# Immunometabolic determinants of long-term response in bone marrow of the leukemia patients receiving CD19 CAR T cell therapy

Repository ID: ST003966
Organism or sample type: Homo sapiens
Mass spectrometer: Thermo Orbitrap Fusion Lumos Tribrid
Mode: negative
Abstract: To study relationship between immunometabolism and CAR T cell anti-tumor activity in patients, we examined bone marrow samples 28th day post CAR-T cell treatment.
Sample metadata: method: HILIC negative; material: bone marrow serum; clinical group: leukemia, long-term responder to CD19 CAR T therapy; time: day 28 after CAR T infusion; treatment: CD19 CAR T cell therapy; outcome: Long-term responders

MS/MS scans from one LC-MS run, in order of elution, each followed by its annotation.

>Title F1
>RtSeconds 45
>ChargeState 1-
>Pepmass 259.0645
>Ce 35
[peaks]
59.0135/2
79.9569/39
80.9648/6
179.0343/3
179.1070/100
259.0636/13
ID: Likely formula C11H16O5S ([M-H]-, ion C11H15O5S-). Class: Organic sulfuric acids and derivatives. (p = 0.99).
Fragment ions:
80.9648: HO3S-
179.1070: C11H15O2- loss of SO3
259.0636: C11H15O5S- (precursor)
Possible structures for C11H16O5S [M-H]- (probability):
CCCCCc1ccc(O)c(OS(=O)(=O)O)c1 (in silico) 8%
CCCCCc1ccc(OS(=O)(=O)O)c(O)c1 (in silico) 5%
other 87%

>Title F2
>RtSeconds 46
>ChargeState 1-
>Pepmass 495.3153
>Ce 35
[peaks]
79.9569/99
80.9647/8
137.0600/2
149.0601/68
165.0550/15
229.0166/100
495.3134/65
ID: Likely formula C28H48O5S ([M-H]-, ion C28H47O5S-). Class: Prenol lipids. (p = 0.98).
Fragment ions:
80.9647: HO3S-
149.0601: C9H9O2-
165.0550: C9H9O3-
229.0166: C9H9O5S-
495.3134: C28H47O5S- (precursor)

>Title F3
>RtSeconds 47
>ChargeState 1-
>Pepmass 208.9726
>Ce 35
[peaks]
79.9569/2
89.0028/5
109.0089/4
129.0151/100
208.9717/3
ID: Likely formula C6H4F2O4S ([M-H]-, ion C6H3F2O4S-). Class: Organic sulfuric acids and derivatives. (p = 0.99).
Fragment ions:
129.0151: C6H3F2O- loss of SO3
208.9717: C6H3F2O4S- (precursor)
Possible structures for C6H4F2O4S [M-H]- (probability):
(2,6-difluorophenyl) hydrogen sulfate, O=S(=O)(O)Oc1c(F)cccc1F 11%
(2,4-difluorophenyl) hydrogen sulfate, O=S(=O)(O)Oc1ccc(F)cc1F 7%
other 82%

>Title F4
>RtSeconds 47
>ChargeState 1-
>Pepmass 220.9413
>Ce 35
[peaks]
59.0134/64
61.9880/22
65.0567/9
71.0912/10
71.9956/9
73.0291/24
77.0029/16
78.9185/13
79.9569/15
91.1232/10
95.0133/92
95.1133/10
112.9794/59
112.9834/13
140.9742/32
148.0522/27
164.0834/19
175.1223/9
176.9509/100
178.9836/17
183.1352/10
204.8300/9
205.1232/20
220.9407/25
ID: The ion is C7H3Cl2O4-. Class: Benzene and substituted derivatives. (p = 1.00).
Fragment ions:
95.0133: C5H3O2-
112.9794: C5H2ClO-
176.9509: C6H3Cl2O2- loss of CO2
220.9407: C7H3Cl2O4- (precursor)

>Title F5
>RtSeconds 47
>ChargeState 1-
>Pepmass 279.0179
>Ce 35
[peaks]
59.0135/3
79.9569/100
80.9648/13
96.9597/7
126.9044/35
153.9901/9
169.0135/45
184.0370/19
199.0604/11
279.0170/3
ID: Likely formula C9H12O8S ([M-H]-, ion C9H11O8S-). Class: Organic sulfuric acids and derivatives. (p = 0.97).
Fragment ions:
80.9648: HO3S-
96.9597: HO4S-
169.0135: C7H5O5-
184.0370: C8H8O5-•
199.0604: C9H11O5- loss of SO3
279.0170: C9H11O8S- (precursor)

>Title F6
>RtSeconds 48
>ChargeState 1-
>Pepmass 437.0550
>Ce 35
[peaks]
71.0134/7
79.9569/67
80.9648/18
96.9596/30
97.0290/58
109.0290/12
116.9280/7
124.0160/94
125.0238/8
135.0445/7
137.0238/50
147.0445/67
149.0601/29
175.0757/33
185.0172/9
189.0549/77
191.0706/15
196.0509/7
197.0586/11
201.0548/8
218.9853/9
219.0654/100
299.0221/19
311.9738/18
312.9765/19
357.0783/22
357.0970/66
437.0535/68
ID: Likely formula C19H18O10S ([M-H]-, ion C19H17O10S-). (p = 0.99).
Fragment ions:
71.0134: C3H3O2-
80.9648: HO3S-
96.9596: HO4S-
97.0290: C5H5O2-
109.0290: C6H5O2-
124.0160: C6H4O3-•
125.0238: C6H5O3-
135.0445: C8H7O2-
137.0238: C7H5O3-
147.0445: C9H7O2-
149.0601: C9H9O2-
175.0757: C11H11O2-
189.0549: C11H9O3-
191.0706: C11H11O3-
201.0548: C12H9O3-
219.0654: C12H11O4-
299.0221: C12H11O7S-
357.0970: C19H17O7- loss of SO3
437.0535: C19H17O10S- (precursor)

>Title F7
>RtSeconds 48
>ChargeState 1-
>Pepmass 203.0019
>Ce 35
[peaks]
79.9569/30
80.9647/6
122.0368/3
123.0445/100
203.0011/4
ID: Likely formula C7H8O5S ([M-H]-, ion C7H7O5S-). Class: Organic sulfuric acids and derivatives. (p = 1.00).
Fragment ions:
80.9647: HO3S-
123.0445: C7H7O2- loss of SO3
203.0011: C7H7O5S- (precursor)

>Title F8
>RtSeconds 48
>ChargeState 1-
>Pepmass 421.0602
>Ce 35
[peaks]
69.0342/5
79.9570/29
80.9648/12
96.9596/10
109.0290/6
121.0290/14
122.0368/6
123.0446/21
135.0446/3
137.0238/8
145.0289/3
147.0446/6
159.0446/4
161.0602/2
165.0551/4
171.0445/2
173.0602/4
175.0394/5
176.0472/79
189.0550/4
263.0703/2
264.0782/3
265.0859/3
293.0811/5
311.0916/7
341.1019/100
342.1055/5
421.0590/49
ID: Likely formula C19H18O9S ([M-H]-, ion C19H17O9S-). (p = 0.94).
Fragment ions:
69.0342: C4H5O-
80.9648: HO3S-
96.9596: HO4S-
109.0290: C6H5O2-
121.0290: C7H5O2-
123.0446: C7H7O2-
137.0238: C7H5O3-
147.0446: C9H7O2-
159.0446: C10H7O2-
175.0394: C10H7O3-
176.0472: C10H8O3-•
293.0811: C18H13O4-
311.0916: C18H15O5-
341.1019: C19H17O6- loss of SO3
421.0590: C19H17O9S- (precursor)

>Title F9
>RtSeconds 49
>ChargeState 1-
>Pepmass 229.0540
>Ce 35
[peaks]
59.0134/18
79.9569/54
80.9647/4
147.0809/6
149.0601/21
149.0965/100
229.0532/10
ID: Likely formula C10H14O4S ([M-H]-, ion C10H13O4S-). Class: Organic sulfuric acids and derivatives. (p = 0.97).
Fragment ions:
59.0134: C2H3O2-
147.0809: C10H11O- loss of H2O3S
149.0601: C9H9O2- loss of CH4O2S
149.0965: C10H13O- loss of SO3
229.0532: C10H13O4S- (precursor)
Possible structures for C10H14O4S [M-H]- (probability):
thymol sulfate, Cc1ccc(C(C)C)c(OS(=O)(=O)O)c1 9%
(2-methyl-5-propan-2-ylphenyl) hydrogen sulfate, Cc1ccc(C(C)C)cc1OS(=O)(=O)O 9%
other 82%

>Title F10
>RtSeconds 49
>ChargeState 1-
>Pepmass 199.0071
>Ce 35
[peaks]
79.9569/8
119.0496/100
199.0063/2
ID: Likely formula C8H8O4S ([M-H]-, ion C8H7O4S-). Class: Organic sulfuric acids and derivatives. (p = 1.00).
Fragment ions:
119.0496: C8H7O- loss of SO3
199.0063: C8H7O4S- (precursor)
Possible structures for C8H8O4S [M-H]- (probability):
4-vinylphenol sulfate, C=Cc1ccc(OS(=O)(=O)O)cc1 18%
(3-ethenylphenyl)oxidanesulfonic acid, C=Cc1cccc(OS(=O)(=O)O)c1 5%
other 77%

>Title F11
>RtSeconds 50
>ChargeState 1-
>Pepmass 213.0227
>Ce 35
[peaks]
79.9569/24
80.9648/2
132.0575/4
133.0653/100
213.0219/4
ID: Likely formula C9H10O4S ([M-H]-, ion C9H9O4S-). Class: Organic sulfuric acids and derivatives. (p = 1.00).
Fragment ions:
133.0653: C9H9O- loss of SO3
213.0219: C9H9O4S- (precursor)
Possible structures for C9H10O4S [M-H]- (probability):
(4-prop-1-enylphenyl) hydrogen sulfate, CC=Cc1ccc(OS(=O)(=O)O)cc1 (in silico) 13%
other 87%

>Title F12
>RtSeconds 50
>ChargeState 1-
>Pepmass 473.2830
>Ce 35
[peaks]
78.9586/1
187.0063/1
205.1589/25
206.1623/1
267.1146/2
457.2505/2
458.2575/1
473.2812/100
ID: Likely formula C28H43O4P ([M-H]-, ion C28H42O4P-). (p = 0.97).
Fragment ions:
205.1589: C14H21O-
267.1146: C14H20O3P-
473.2812: C28H42O4P- (precursor)
Possible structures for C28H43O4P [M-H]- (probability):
bis(2,4-ditert-butylphenyl) hydrogen phosphate, CC(C)(C)c1ccc(OP(=O)(O)Oc2ccc(C(C)(C)C)cc2C(C)(C)C)c(C(C)(C)C)c1 44%
bis(3,5-ditert-butyl-4-hydroxyphenyl)phosphinic acid, CC(C)(C)c1cc(P(=O)(O)c2cc(C(C)(C)C)c(O)c(C(C)(C)C)c2)cc(C(C)(C)C)c1O 11%
bis(3,5-ditert-butylphenyl) hydrogen phosphate, CC(C)(C)c1cc(OP(=O)(O)Oc2cc(C(C)(C)C)cc(C(C)(C)C)c2)cc(C(C)(C)C)c1 4%
other 41%

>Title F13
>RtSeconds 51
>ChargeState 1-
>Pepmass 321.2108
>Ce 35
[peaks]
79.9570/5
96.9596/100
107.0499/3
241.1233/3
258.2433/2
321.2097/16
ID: Likely formula C16H34O4S ([M-H]-, ion C16H33O4S-). Class: Organic sulfuric acids and derivatives. (p = 0.98).
Fragment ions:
96.9596: HO4S-
321.2097: C16H33O4S- (precursor)
Possible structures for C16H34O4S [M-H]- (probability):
Hexadecyl sulfate, CCCCCCCCCCCCCCCCOS(=O)(=O)O 9%
2-hexyldecyl hydrogen sulfate, CCCCCCCCC(CCCCCC)COS(=O)(=O)O 7%
other 84%

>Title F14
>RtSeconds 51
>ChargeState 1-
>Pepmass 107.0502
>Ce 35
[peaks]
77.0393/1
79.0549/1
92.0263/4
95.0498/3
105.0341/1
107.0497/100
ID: The ion is C7H7O-. Class: Phenols. Possibly formed in the source. (p = 1.00).
Fragment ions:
77.0393: C6H5- loss of CH2O
79.0549: C6H7- loss of CO
92.0263: C6H4O-•
107.0497: C7H7O- (precursor)

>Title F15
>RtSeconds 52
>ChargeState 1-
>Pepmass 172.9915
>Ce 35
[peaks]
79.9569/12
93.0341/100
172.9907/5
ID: [M-H]- of C6H6O4S: Phenylsulfate, O=S(=O)(O)Oc1ccccc1. Class: Organic sulfuric acids and derivatives. (p = 0.94).
Fragment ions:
93.0341: C6H5O- loss of SO3
172.9907: C6H5O4S- (precursor)
Possible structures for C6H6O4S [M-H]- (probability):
Phenylsulfate, O=S(=O)(O)Oc1ccccc1 94%
other 6%

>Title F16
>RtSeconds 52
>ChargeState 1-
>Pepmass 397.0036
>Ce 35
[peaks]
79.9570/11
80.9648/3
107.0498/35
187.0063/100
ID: The ion is C14H14NaO8S2-. Another ion of the same compound would help confirm this. (p = 0.97).
Fragment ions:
107.0498: C7H7O-
187.0063: C7H7O4S-

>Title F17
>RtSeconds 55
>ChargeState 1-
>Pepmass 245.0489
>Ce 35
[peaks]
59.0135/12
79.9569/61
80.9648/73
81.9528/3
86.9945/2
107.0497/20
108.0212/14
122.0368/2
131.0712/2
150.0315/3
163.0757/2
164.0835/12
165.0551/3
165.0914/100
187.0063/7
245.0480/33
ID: Likely formula C10H14O5S ([M-H]-, ion C10H13O5S-). Class: Organic sulfuric acids and derivatives. (p = 0.97).
Fragment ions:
59.0135: C2H3O2-
80.9648: HO3S-
107.0497: C7H7O-
108.0212: C6H4O2-•
164.0835: C10H12O2-•
165.0914: C10H13O2- loss of SO3
187.0063: C7H7O4S- loss of C3H6O
245.0480: C10H13O5S- (precursor)
Possible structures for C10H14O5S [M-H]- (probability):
(3-tert-butyl-4-hydroxyphenyl) hydrogen sulfate, CC(C)(C)c1cc(OS(=O)(=O)O)ccc1O 28%
(2-tert-butyl-4-hydroxyphenyl) hydrogen sulfate, CC(C)(C)c1cc(O)ccc1OS(=O)(=O)O (in silico) 6%
other 66%

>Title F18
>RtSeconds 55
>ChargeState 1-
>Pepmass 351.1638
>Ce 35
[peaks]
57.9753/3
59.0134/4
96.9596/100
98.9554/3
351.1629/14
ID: The ion is C19H27O4S-. Another ion of the same compound would help confirm this. (p = 0.97).
Fragment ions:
96.9596: HO4S-
351.1629: C19H27O4S- (precursor)

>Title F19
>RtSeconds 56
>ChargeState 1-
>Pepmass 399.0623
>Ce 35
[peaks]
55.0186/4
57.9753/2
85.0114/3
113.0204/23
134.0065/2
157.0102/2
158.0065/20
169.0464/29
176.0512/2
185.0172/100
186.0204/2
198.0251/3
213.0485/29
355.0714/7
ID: Likely formula C20H14F2N2O3S ([M-H]-, ion C20H13F2N2O3S-). Class: Benzene and substituted derivatives. (p = 0.98).
Fragment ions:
55.0186: C3H3O-
113.0204: C6H3F2-
169.0464: C9H7F2O-
355.0714: C19H13F2N2OS- loss of CO2

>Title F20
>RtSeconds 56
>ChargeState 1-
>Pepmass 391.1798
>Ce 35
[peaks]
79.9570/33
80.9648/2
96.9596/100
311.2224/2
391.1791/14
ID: Likely formula C18H32O7S ([M-H]-, ion C18H31O7S-). (p = 0.99).
Fragment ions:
96.9596: HO4S-
391.1791: C18H31O7S- (precursor)
Possible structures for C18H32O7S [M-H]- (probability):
CCCCCC(C=CC1OC1CCCCCCCC(=O)O)OS(=O)(=O)O (in silico) 9%
CCCCCC1OC1C=CC(CCCCCCCC(=O)O)OS(=O)(=O)O (in silico) 3%
other 88%

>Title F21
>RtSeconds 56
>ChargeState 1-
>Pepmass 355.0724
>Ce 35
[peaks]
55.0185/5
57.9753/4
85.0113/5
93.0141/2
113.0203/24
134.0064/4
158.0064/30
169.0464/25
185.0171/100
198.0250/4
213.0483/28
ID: The ion is C19H13F2N2OS-. (p = 1.00).
Fragment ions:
55.0185: C3H3O-
85.0113: C4H5S-
113.0203: C6H3F2-
169.0464: C9H7F2O-

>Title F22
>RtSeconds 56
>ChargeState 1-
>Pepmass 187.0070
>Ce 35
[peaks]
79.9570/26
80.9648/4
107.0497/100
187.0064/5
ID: Likely formula C7H8O4S ([M-H]-, ion C7H7O4S-). Class: Organic sulfuric acids and derivatives. (p = 1.00).
Fragment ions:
80.9648: HO3S-
107.0497: C7H7O- loss of SO3
187.0064: C7H7O4S- (precursor)
Possible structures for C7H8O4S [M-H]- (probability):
p-Cresol sulfate, Cc1ccc(OS(=O)(=O)O)cc1 47%
o-cresol sulfate, Cc1ccccc1OS(=O)(=O)O 5%
other 48%
